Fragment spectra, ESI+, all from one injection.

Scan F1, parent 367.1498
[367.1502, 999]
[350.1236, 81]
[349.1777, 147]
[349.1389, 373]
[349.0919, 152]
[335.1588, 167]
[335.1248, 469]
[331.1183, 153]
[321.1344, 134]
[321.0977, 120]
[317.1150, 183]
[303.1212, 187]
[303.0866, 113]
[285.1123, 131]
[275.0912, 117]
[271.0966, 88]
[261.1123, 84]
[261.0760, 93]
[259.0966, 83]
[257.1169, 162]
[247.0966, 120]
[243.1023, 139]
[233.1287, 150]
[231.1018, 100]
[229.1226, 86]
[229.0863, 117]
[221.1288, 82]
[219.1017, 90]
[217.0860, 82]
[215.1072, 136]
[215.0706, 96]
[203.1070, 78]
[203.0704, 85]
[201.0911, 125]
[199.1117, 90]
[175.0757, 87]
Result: Composition C17H23N2O7+; not identified further. This ion alone may not settle the call. Retention time: 9.3 min.
Annotated peaks: m/z 175.0757 C11H11O2+ (loss of C6H12N2O5) | m/z 199.1117 C14H15O+ (loss of C3H8N2O6) | m/z 201.0911 C13H13O2+ (loss of C4H10N2O5) | m/z 203.0704 C12H11O3+ (loss of C5H12N2O4) | m/z 203.1070 C13H15O2+ (loss of C4H8N2O5) | m/z 215.0706 C13H11O3+ (loss of C4H12N2O4) | m/z 215.1072 C14H15O2+ (loss of C3H8N2O5) | m/z 217.0860 C13H13O3+ (loss of C4H10N2O4) | m/z 219.1017 C13H15O3+ (loss of C4H8N2O4) | m/z 221.1288 C12H17N2O2+ (loss of C5H6O5) | m/z 229.0863 C14H13O3+ (loss of C3H10N2O4) | m/z 229.1226 C15H17O2+ (loss of C2H6N2O5) | m/z 231.1018 C14H15O3+ (loss of C3H8N2O4) | m/z 233.1287 C13H17N2O2+ (loss of C4H6O5) | m/z 243.1023 C15H15O3+ (loss of C2H8N2O4) | m/z 247.0966 C14H15O4+ (loss of C3H8N2O3) | m/z 257.1169 C16H17O3+ (loss of CH6N2O4) | m/z 259.0966 C15H15O4+ (loss of C2H8N2O3) | m/z 261.0760 C14H13O5+ (loss of C3H10N2O2) | m/z 261.1123 C15H17O4+ (loss of C2H6N2O3) | m/z 271.0966 C16H15O4+ (loss of CH8N2O3) | m/z 275.0912 C15H15O5+ (loss of C2H8N2O2) | m/z 303.0866 C16H15O6+ (loss of CH8N2O) | m/z 321.0977 C16H17O7+ (loss of CH6N2) | m/z 335.1248 C16H19N2O6+ (loss of CH4O) | m/z 349.1389 C17H21N2O6+ (loss of H2O) | m/z 350.1236 C17H20NO7+ (loss of NH3) | m/z 367.1502 C17H23N2O7+ (precursor)

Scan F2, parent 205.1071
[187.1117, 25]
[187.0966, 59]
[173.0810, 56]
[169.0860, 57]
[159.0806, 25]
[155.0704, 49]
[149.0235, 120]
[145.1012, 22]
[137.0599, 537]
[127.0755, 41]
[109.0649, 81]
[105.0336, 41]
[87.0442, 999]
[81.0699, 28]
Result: Ion C9H17O5+, likely [M+H]+ of C9H16O5; structure open. Retention time: 9.3 min.
Annotated peaks: m/z 87.0442 C4H7O2+ (loss of C5H10O3) | m/z 105.0336 C7H5O+ (loss of C2H12O4) | m/z 109.0649 C7H9O+ (loss of C2H8O4) | m/z 127.0755 C7H11O2+ (loss of C2H6O3) | m/z 137.0599 C8H9O2+ (loss of CH8O3) | m/z 155.0704 C8H11O3+ (loss of CH6O2) | m/z 169.0860 C9H13O3+ (loss of 2 H2O) | m/z 173.0810 C8H13O4+ (loss of CH4O) | m/z 187.0966 C9H15O4+ (loss of H2O)

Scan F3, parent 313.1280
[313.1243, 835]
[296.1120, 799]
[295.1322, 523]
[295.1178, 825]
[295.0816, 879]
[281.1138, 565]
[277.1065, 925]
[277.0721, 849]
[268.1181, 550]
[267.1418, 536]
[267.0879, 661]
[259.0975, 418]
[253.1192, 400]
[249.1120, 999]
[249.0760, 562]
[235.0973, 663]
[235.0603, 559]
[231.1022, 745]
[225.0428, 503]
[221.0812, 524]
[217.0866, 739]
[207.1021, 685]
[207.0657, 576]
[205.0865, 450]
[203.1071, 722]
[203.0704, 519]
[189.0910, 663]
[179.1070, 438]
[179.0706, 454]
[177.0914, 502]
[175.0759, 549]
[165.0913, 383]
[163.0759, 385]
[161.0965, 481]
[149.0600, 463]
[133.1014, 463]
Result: Ion C15H21O7+, likely [M+H]+ of C15H20O7; structure open. Retention time: 9.4 min.
Annotated peaks: m/z 133.1014 C10H13+ (loss of C5H8O7) | m/z 149.0600 C9H9O2+ (loss of C6H12O5) | m/z 161.0965 C11H13O+ (loss of C4H8O6) | m/z 163.0759 C10H11O2+ (loss of C5H10O5) | m/z 165.0913 C10H13O2+ (loss of C5H8O5) | m/z 175.0759 C11H11O2+ (loss of C4H10O5) | m/z 177.0914 C11H13O2+ (loss of C4H8O5) | m/z 179.0706 C10H11O3+ (loss of C5H10O4) | m/z 179.1070 C11H15O2+ (loss of C4H6O5) | m/z 189.0910 C12H13O2+ (loss of C3H8O5) | m/z 203.0704 C12H11O3+ (loss of C3H10O4) | m/z 203.1071 C13H15O2+ (loss of C2H6O5) | m/z 205.0865 C12H13O3+ (loss of C3H8O4) | m/z 207.0657 C11H11O4+ (loss of C4H10O3) | m/z 207.1021 C12H15O3+ (loss of C3H6O4) | m/z 217.0866 C13H13O3+ (loss of C2H8O4) | m/z 221.0812 C12H13O4+ (loss of C3H8O3) | m/z 231.1022 C14H15O3+ (loss of CH6O4) | m/z 235.0603 C12H11O5+ (loss of C3H10O2) | m/z 235.0973 C13H15O4+ (loss of C2H6O3) | m/z 249.0760 C13H13O5+ (loss of C2H8O2) | m/z 249.1120 C14H17O4+ (loss of CH2O2 + H2O) | m/z 259.0975 C15H15O4+ (loss of 3 H2O) | m/z 277.1065 C15H17O5+ (loss of 2 H2O) | m/z 295.1178 C15H19O6+ (loss of H2O)

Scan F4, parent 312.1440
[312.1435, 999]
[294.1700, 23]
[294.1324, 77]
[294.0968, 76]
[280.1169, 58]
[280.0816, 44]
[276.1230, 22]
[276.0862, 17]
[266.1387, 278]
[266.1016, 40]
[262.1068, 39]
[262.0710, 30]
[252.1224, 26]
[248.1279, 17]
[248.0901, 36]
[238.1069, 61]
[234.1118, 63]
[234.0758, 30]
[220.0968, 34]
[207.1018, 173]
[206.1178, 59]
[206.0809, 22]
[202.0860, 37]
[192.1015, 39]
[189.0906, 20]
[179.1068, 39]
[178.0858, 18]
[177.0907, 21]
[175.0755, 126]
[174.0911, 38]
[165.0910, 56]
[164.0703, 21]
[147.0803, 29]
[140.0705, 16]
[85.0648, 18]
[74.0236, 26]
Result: Ion C15H22NO6+, likely [M+H]+ of C15H21NO6; structure open. Retention time: 9.4 min.
Ranked candidates for C15H21NO6 [M+H]+: 0.22 Domoic acid, CC(=CC=CC(C)C(=O)O)C1CNC(C(=O)O)C1CC(=O)O | 0.78 not listed
Annotated peaks: m/z 74.0236 C2H4NO2+ | m/z 85.0648 C5H9O+ | m/z 140.0705 C7H10NO2+ (loss of C8H12O4) | m/z 147.0803 C10H11O+ (loss of C5H11NO5) | m/z 164.0703 C9H10NO2+ (loss of C6H12O4) | m/z 165.0910 C10H13O2+ (loss of C5H9NO4) | m/z 174.0911 C11H12NO+ (loss of C4H10O5) | m/z 175.0755 C11H11O2+ (loss of C4H11NO4) | m/z 177.0907 C11H13O2+ (loss of C4H9NO4) | m/z 178.0858 C10H12NO2+ (loss of C5H10O4) | m/z 179.1068 C11H15O2+ (loss of C4H7NO4) | m/z 189.0906 C12H13O2+ (loss of C3H9NO4) | m/z 192.1015 C11H14NO2+ (loss of C4H8O4) | m/z 202.0860 C12H12NO2+ (loss of C3H10O4) | m/z 206.0809 C11H12NO3+ (loss of C4H10O3) | m/z 206.1178 C12H16NO2+ (loss of C3H6O4) | m/z 207.1018 C12H15O3+ (loss of C3H7NO3) | m/z 220.0968 C12H14NO3+ (loss of C3H8O3) | m/z 234.0758 C12H12NO4+ (loss of C3H10O2) | m/z 234.1118 C13H16NO3+ (loss of C2H6O3) | m/z 238.1069 C12H16NO4+ (loss of C3H6O2) | m/z 248.1279 C14H18NO3+ (loss of CH2O2 + H2O) | m/z 252.1224 C13H18NO4+ (loss of C2H4O2) | m/z 262.1068 C14H16NO4+ (loss of CH6O2) | m/z 266.1016 C13H16NO5+ (loss of C2H6O) | m/z 266.1387 C14H20NO4+ (loss of CH2O2) | m/z 276.1230 C15H18NO4+ (loss of 2 H2O) | m/z 312.1435 C15H22NO6+ (precursor)

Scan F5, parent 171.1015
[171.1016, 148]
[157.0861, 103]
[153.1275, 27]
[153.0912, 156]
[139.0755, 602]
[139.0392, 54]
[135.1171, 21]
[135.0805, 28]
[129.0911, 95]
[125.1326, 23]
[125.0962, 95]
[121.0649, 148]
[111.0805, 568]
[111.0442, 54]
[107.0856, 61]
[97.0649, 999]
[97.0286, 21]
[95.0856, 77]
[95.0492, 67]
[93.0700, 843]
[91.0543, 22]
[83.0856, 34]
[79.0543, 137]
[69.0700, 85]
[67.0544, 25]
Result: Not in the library, but it fragments like Methyl jasmonate (CCC=CCC1C(=O)CCC1CC(=O)OC) offset by -54.0470 = -C4H6. So [M+H]+ of C9H14O3. The formula is firmer than the structure. Retention time: 9.4 min.
Annotated peaks: m/z 67.0544 C5H7+ (loss of C4H8O3) | m/z 69.0700 C5H9+ (loss of C4H6O3) | m/z 79.0543 C6H7+ (loss of C3H8O3) | m/z 83.0856 C6H11+ (loss of C3H4O3) | m/z 91.0543 C7H7+ (loss of C2H8O3) | m/z 93.0700 C7H9+ (loss of C2H6O3) | m/z 95.0492 C6H7O+ (loss of C3H8O2) | m/z 95.0856 C7H11+ (loss of C2H4O3) | m/z 97.0286 C5H5O2+ (loss of C4H10O) | m/z 97.0649 C6H9O+ (loss of C3H6O2) | m/z 107.0856 C8H11+ (loss of CH2O2 + H2O) | m/z 111.0442 C6H7O2+ (loss of C3H8O) | m/z 111.0805 C7H11O+ (loss of C2H4O2) | m/z 121.0649 C8H9O+ (loss of CH6O2) | m/z 135.0805 C9H11O+ (loss of 2 H2O) | m/z 139.0755 C8H11O2+ (loss of CH4O) | m/z 153.0912 C9H13O2+ (loss of H2O) | m/z 171.1016 C9H15O3+ (precursor)

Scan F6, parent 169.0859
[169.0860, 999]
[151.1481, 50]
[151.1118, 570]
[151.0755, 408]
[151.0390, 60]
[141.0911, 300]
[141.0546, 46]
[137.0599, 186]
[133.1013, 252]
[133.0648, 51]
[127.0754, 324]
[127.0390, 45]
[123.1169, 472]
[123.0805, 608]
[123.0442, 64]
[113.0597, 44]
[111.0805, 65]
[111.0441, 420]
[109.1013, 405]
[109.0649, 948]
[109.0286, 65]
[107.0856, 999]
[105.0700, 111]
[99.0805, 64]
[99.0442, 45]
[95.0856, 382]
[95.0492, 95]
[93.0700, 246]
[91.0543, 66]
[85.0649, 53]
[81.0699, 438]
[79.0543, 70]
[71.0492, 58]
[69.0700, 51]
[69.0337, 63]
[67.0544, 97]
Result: Unknown. Retention time: 9.4 min.

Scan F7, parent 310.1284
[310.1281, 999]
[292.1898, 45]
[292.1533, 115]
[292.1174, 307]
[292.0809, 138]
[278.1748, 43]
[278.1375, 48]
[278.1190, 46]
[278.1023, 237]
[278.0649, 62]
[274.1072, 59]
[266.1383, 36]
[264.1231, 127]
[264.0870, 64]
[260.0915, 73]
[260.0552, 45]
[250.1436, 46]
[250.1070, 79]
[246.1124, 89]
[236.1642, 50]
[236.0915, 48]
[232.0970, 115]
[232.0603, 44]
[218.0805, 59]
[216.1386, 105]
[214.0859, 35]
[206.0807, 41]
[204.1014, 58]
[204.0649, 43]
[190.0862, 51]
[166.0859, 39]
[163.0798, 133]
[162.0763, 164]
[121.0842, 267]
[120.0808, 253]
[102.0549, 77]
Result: Ion C15H20NO6+, likely [M+H]+ of C15H19NO6; structure open. Retention time: 9.4 min.
Ranked candidates for C15H19NO6 [M+H]+: 0.12 O=C(O)CCCC(NC(Cc1ccccc1)C(=O)O)C(=O)O (in silico) | 0.08 CC(=O)OC(C)C(NC(Cc1ccccc1)C(=O)O)C(=O)O | 0.80 not listed
Annotated peaks: m/z 102.0549 C4H8NO2+ | m/z 120.0808 C8H10N+ (loss of C7H10O6) | m/z 162.0763 C6H12NO4+ (loss of C9H8O2) | m/z 166.0859 C9H12NO2+ (loss of C6H8O4) | m/z 190.0862 C11H12NO2+ (loss of C4H8O4) | m/z 204.0649 C11H10NO3+ (loss of C4H10O3) | m/z 204.1014 C12H14NO2+ (loss of C3H6O4) | m/z 206.0807 C11H12NO3+ (loss of C4H8O3) | m/z 214.0859 C13H12NO2+ (loss of C2H8O4) | m/z 218.0805 C12H12NO3+ (loss of C3H8O3) | m/z 232.0603 C12H10NO4+ (loss of C3H10O2) | m/z 232.0970 C13H14NO3+ (loss of C2H6O3) | m/z 236.0915 C12H14NO4+ (loss of C3H6O2) | m/z 246.1124 C14H16NO3+ (loss of CH2O2 + H2O) | m/z 250.1070 C13H16NO4+ (loss of C2H4O2) | m/z 260.0915 C14H14NO4+ (loss of CH6O2) | m/z 264.0870 C13H14NO5+ (loss of C2H6O) | m/z 264.1231 C14H18NO4+ (loss of CH2O2) | m/z 266.1383 C14H20NO4+ (loss of CO2) | m/z 274.1072 C15H16NO4+ (loss of 2 H2O) | m/z 278.1023 C14H16NO5+ (loss of CH4O) | m/z 292.1174 C15H18NO5+ (loss of H2O) | m/z 310.1281 C15H20NO6+ (precursor)

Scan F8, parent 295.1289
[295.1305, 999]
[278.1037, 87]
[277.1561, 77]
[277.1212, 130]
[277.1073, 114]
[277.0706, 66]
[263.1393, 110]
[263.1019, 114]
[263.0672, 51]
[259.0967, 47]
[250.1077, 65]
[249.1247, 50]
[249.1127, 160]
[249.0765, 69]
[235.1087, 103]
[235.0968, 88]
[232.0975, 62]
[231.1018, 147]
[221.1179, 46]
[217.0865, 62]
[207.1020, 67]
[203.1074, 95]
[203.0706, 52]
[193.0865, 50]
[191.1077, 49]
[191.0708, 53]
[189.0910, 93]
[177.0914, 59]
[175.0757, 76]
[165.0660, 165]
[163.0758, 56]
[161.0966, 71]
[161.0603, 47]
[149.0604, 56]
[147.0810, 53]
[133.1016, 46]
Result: Ion C14H19N2O5+, likely [M+H]+ of C14H18N2O5; structure open. Retention time: 9.5 min.
Ranked candidates for C14H18N2O5 [M+H]+: 0.20 NC(=O)CCC(NC(Cc1ccccc1)C(=O)O)C(=O)O | 0.80 not listed
Annotated peaks: m/z 133.1016 C10H13+ (loss of C4H6N2O5) | m/z 147.0810 C10H11O+ (loss of C4H8N2O4) | m/z 149.0604 C9H9O2+ (loss of C5H10N2O3) | m/z 161.0603 C10H9O2+ (loss of C4H10N2O3) | m/z 161.0966 C11H13O+ (loss of C3H6N2O4) | m/z 163.0758 C10H11O2+ (loss of C4H8N2O3) | m/z 165.0660 C8H9N2O2+ (loss of C6H10O3) | m/z 175.0757 C11H11O2+ (loss of C3H8N2O3) | m/z 177.0914 C11H13O2+ (loss of C3H6N2O3) | m/z 189.0910 C12H13O2+ (loss of C2H6N2O3) | m/z 191.0708 C11H11O3+ (loss of C3H8N2O2) | m/z 191.1077 C12H15O2+ (loss of C2H4N2O3) | m/z 193.0865 C11H13O3+ (loss of C3H6N2O2) | m/z 203.0706 C12H11O3+ (loss of C2H8N2O2) | m/z 203.1074 C13H15O2+ (loss of CH4N2O3) | m/z 207.1020 C12H15O3+ (loss of C2H4N2O2) | m/z 217.0865 C13H13O3+ (loss of CH6N2O2) | m/z 221.1179 C13H17O3+ (loss of CH2N2O2) | m/z 232.0975 C13H14NO3+ (loss of CH5NO2) | m/z 235.0968 C13H15O4+ (loss of CH4N2O) | m/z 235.1087 C12H15N2O3+ (loss of C2H4O2) | m/z 249.0765 C13H13O5+ (loss of CH6N2) | m/z 250.1077 C13H16NO4+ (loss of CH3NO) | m/z 263.1019 C13H15N2O4+ (loss of CH4O) | m/z 295.1305 C14H19N2O5+ (precursor)

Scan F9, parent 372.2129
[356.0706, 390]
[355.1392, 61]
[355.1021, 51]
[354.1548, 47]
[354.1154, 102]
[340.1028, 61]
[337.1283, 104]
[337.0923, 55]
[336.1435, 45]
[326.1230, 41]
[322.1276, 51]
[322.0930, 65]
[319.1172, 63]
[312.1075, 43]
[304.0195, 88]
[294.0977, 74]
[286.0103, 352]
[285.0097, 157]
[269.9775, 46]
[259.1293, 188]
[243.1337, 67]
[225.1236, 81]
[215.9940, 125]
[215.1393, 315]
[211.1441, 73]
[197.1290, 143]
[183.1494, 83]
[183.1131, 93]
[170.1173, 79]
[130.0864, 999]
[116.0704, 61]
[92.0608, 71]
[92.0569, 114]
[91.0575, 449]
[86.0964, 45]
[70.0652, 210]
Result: Ion C17H30N3O6+, likely [M+H]+ of C17H29N3O6; structure open. Retention time: 9.5 min.
Annotated peaks: m/z 70.0652 C4H8N+ | m/z 86.0964 C5H12N+ | m/z 116.0704 C5H10NO2+ | m/z 130.0864 C6H12NO2+ | m/z 170.1173 C9H16NO2+ | m/z 183.1131 C9H15N2O2+ (loss of C8H15NO4) | m/z 183.1494 C10H19N2O+ (loss of C7H11NO5) | m/z 197.1290 C10H17N2O2+ (loss of C7H13NO4) | m/z 211.1441 C11H19N2O2+ (loss of C6H11NO4) | m/z 215.1393 C10H19N2O3+ (loss of C7H11NO3) | m/z 225.1236 C11H17N2O3+ (loss of C6H13NO3) | m/z 243.1337 C11H19N2O4+ (loss of C6H11NO2) | m/z 259.1293 C11H19N2O5+ (loss of C6H11NO)

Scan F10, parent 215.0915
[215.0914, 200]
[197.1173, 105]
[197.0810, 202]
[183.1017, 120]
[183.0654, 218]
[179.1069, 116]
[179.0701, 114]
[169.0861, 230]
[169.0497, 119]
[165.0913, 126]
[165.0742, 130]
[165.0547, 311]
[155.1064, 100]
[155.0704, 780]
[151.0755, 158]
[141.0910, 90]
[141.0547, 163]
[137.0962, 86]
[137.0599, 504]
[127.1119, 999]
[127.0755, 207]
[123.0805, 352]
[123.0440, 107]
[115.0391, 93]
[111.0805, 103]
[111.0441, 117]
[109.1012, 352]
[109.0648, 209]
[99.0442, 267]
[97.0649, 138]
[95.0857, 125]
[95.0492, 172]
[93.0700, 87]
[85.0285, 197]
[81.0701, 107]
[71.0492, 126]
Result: Composition C10H15O5+; not identified further. Retention time: 9.6 min.
Annotated peaks: m/z 71.0492 C4H7O+ (loss of C6H8O4) | m/z 81.0701 C6H9+ (loss of C4H6O5) | m/z 85.0285 C4H5O2+ (loss of C6H10O3) | m/z 93.0700 C7H9+ (loss of C3H6O5) | m/z 95.0492 C6H7O+ (loss of C4H8O4) | m/z 95.0857 C7H11+ (loss of C3H4O5) | m/z 97.0649 C6H9O+ (loss of C4H6O4) | m/z 99.0442 C5H7O2+ (loss of C5H8O3) | m/z 109.0648 C7H9O+ (loss of C3H6O4) | m/z 109.1012 C8H13+ (loss of C2H2O5) | m/z 111.0441 C6H7O2+ (loss of C4H8O3) | m/z 111.0805 C7H11O+ (loss of C3H4O4) | m/z 115.0391 C5H7O3+ (loss of C5H8O2) | m/z 123.0440 C7H7O2+ (loss of C3H8O3) | m/z 123.0805 C8H11O+ (loss of C2H4O4) | m/z 127.0755 C7H11O2+ (loss of C3H4O3) | m/z 127.1119 C8H15O+ (loss of C2O4) | m/z 137.0599 C8H9O2+ (loss of C2H6O3) | m/z 137.0962 C9H13O+ (loss of CH2O4) | m/z 141.0547 C7H9O3+ (loss of C3H6O2) | m/z 141.0910 C8H13O2+ (loss of C2H2O3) | m/z 151.0755 C9H11O2+ (loss of CH2O2 + H2O) | m/z 155.0704 C8H11O3+ (loss of C2H4O2) | m/z 165.0547 C9H9O3+ (loss of CH6O2) | m/z 169.0497 C8H9O4+ (loss of C2H6O) | m/z 169.0861 C9H13O3+ (loss of CH2O2) | m/z 179.0701 C10H11O3+ (loss of 2 H2O) | m/z 183.0654 C9H11O4+ (loss of CH4O) | m/z 197.0810 C10H13O4+ (loss of H2O) | m/z 215.0914 C10H15O5+ (precursor)

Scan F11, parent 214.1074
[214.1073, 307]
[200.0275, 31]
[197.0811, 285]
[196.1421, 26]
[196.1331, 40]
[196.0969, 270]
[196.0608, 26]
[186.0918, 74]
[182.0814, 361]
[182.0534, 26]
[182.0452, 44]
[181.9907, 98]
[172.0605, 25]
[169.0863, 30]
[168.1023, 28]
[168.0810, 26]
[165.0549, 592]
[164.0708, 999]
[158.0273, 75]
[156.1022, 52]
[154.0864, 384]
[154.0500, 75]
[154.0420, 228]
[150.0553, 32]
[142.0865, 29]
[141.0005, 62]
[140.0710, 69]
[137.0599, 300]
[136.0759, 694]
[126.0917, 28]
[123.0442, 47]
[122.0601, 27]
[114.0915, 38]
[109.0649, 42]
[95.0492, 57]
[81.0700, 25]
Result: Ion C10H16NO4+, likely [M+H]+ of C10H15NO4; structure open. Retention time: 9.6 min.
Annotated peaks: m/z 95.0492 C6H7O+ (loss of C4H9NO3) | m/z 109.0649 C7H9O+ (loss of C3H7NO3) | m/z 123.0442 C7H7O2+ (loss of C3H9NO2) | m/z 136.0759 C8H10NO+ (loss of C2H6O3) | m/z 137.0599 C8H9O2+ (loss of C2H7NO2) | m/z 140.0710 C7H10NO2+ (loss of C3H6O2) | m/z 154.0500 C7H8NO3+ (loss of C3H8O) | m/z 154.0864 C8H12NO2+ (loss of C2H4O2) | m/z 156.1022 C8H14NO2+ (loss of C2H2O2) | m/z 164.0708 C9H10NO2+ (loss of CH6O2) | m/z 165.0549 C9H9O3+ (loss of CH7NO) | m/z 182.0814 C9H12NO3+ (loss of CH4O) | m/z 196.0969 C10H14NO3+ (loss of H2O) | m/z 197.0811 C10H13O4+ (loss of NH3) | m/z 214.1073 C10H16NO4+ (precursor)

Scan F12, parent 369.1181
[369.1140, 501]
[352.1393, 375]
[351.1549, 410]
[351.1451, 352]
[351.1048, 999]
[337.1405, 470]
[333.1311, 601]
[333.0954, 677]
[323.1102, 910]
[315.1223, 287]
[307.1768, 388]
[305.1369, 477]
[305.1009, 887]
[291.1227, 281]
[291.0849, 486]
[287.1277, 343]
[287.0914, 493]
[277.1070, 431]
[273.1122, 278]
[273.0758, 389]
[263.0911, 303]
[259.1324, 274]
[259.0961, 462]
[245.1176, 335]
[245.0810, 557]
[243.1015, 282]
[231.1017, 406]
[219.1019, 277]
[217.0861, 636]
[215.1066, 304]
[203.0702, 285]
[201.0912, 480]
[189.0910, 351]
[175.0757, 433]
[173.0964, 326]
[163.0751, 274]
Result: No confident match or formula. Retention time: 9.6 min.

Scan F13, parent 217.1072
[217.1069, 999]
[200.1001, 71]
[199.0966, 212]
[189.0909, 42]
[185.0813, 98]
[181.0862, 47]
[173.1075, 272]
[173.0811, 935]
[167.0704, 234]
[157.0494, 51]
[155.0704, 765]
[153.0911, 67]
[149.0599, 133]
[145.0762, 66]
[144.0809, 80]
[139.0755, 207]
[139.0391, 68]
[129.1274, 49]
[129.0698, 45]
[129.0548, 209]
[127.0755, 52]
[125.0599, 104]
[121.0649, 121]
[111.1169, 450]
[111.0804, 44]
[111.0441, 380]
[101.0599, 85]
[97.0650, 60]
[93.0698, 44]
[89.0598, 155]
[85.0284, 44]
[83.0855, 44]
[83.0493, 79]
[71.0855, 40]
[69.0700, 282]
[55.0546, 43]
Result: Not annotated. Retention time: 9.6 min.

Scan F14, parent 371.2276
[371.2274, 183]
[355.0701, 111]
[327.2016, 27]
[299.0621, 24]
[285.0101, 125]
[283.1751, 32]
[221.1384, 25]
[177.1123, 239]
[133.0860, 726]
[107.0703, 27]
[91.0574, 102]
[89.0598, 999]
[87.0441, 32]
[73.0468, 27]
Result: Best structure, with high confidence: Octaethylene glycol, OCCOCCOCCOCCOCCOCCOCCOCCO (C16H34O9, [M+H]+). Retention time: 9.7 min.
Ranked candidates for C16H34O9 [M+H]+: 0.90 Octaethylene glycol, OCCOCCOCCOCCOCCOCCOCCOCCO | 0.10 not listed
Annotated peaks: m/z 89.0598 C4H9O2+ (*CCOCCO) | m/z 133.0860 C6H13O3+ (*CCOCCOCCO) | m/z 177.1123 C8H17O4+ (*CCOCCOCCOCCO) | m/z 371.2274 C16H35O9+ (precursor)

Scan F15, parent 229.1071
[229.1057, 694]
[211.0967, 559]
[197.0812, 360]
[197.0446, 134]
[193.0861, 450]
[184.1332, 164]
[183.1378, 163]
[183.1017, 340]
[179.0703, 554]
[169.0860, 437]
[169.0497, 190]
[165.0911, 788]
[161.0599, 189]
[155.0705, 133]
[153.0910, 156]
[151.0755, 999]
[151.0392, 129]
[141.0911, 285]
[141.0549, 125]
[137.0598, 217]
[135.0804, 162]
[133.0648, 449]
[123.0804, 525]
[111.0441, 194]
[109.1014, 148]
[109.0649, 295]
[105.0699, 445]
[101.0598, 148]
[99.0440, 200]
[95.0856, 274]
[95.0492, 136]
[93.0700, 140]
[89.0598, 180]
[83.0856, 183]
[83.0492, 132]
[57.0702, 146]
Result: No annotation. Retention time: 9.7 min.

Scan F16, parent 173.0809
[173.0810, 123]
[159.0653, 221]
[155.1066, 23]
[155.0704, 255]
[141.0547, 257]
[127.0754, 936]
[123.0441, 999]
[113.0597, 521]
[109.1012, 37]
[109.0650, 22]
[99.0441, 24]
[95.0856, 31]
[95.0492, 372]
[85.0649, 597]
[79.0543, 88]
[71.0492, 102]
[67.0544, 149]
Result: Composition C8H13O4+; not identified further. Retention time: 9.8 min.
Annotated peaks: m/z 67.0544 C5H7+ (loss of C3H6O4) | m/z 71.0492 C4H7O+ (loss of C4H6O3) | m/z 79.0543 C6H7+ (loss of C2H6O4) | m/z 85.0649 C5H9O+ (loss of C3H4O3) | m/z 95.0492 C6H7O+ (loss of C2H6O3) | m/z 113.0597 C6H9O2+ (loss of C2H4O2) | m/z 123.0441 C7H7O2+ (loss of CH6O2) | m/z 127.0754 C7H11O2+ (loss of CH2O2) | m/z 141.0547 C7H9O3+ (loss of CH4O) | m/z 155.0704 C8H11O3+ (loss of H2O) | m/z 159.0653 C7H11O4+ (loss of CH2) | m/z 173.0810 C8H13O4+ (precursor)

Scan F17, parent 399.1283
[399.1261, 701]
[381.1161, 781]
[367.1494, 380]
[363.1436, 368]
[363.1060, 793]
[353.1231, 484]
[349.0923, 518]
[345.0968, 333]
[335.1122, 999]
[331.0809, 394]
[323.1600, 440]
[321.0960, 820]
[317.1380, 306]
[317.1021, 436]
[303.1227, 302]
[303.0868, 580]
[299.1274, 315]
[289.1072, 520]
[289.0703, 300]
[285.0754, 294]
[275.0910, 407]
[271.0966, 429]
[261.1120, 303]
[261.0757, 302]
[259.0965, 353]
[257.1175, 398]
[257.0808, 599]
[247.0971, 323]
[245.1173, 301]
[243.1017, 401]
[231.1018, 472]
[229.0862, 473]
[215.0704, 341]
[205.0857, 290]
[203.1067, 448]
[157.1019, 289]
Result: Ion C18H23O10+, likely [M+H]+ of C18H22O10; structure open. Retention time: 9.8 min.
Annotated peaks: m/z 157.1019 C12H13+ | m/z 203.1067 C13H15O2+ (loss of C5H8O8) | m/z 205.0857 C12H13O3+ (loss of C6H10O7) | m/z 215.0704 C13H11O3+ (loss of C5H12O7) | m/z 229.0862 C14H13O3+ (loss of C4H10O7) | m/z 231.1018 C14H15O3+ (loss of C4H8O7) | m/z 243.1017 C15H15O3+ (loss of C3H8O7) | m/z 245.1173 C15H17O3+ (loss of C3H6O7) | m/z 247.0971 C14H15O4+ (loss of C4H8O6) | m/z 257.0808 C15H13O4+ (loss of C3H10O6) | m/z 257.1175 C16H17O3+ (loss of C2H6O7) | m/z 259.0965 C15H15O4+ (loss of C3H8O6) | m/z 261.0757 C14H13O5+ (loss of C4H10O5) | m/z 261.1120 C15H17O4+ (loss of C3H6O6) | m/z 271.0966 C16H15O4+ (loss of C2H8O6) | m/z 275.0910 C15H15O5+ (loss of C3H8O5) | m/z 285.0754 C16H13O5+ (loss of C2H10O5) | m/z 289.0703 C15H13O6+ (loss of C3H10O4) | m/z 289.1072 C16H17O5+ (loss of C2H6O5) | m/z 303.0868 C16H15O6+ (loss of C2H8O4) | m/z 303.1227 C17H19O5+ (loss of CH4O5) | m/z 317.1021 C17H17O6+ (loss of CH6O4) | m/z 331.0809 C17H15O7+ (loss of CH8O3) | m/z 335.1122 C17H19O7+ (loss of CH2O2 + H2O) | m/z 345.0968 C18H17O7+ (loss of 3 H2O) | m/z 349.0923 C17H17O8+ (loss of CH6O2) | m/z 353.1231 C17H21O8+ (loss of CH2O2) | m/z 399.1261 C18H23O10+ (precursor)

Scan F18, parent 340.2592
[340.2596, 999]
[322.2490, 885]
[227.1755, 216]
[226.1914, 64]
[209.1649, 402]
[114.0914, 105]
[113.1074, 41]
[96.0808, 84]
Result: Composition C18H34N3O3+; not identified further. Class: Lactams. Retention time: 9.9 min.
Annotated peaks: m/z 96.0808 C6H10N+ | m/z 113.1074 C6H13N2+ | m/z 114.0914 C6H12NO+ | m/z 209.1649 C12H21N2O+ (loss of C6H13NO2) | m/z 226.1914 C12H24N3O+ (loss of C6H10O2) | m/z 227.1755 C12H23N2O2+ (loss of C6H11NO) | m/z 322.2490 C18H32N3O2+ (loss of H2O) | m/z 340.2596 C18H34N3O3+ (precursor)

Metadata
Source given for the study: environmental samples
Preparation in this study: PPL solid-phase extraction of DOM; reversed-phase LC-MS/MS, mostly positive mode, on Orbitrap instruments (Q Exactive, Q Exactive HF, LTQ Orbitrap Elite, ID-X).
Run details: material: algae extract 45% in marine DOM; extract: PPL solid-phase extraction; method: laboratory 24
Dataset: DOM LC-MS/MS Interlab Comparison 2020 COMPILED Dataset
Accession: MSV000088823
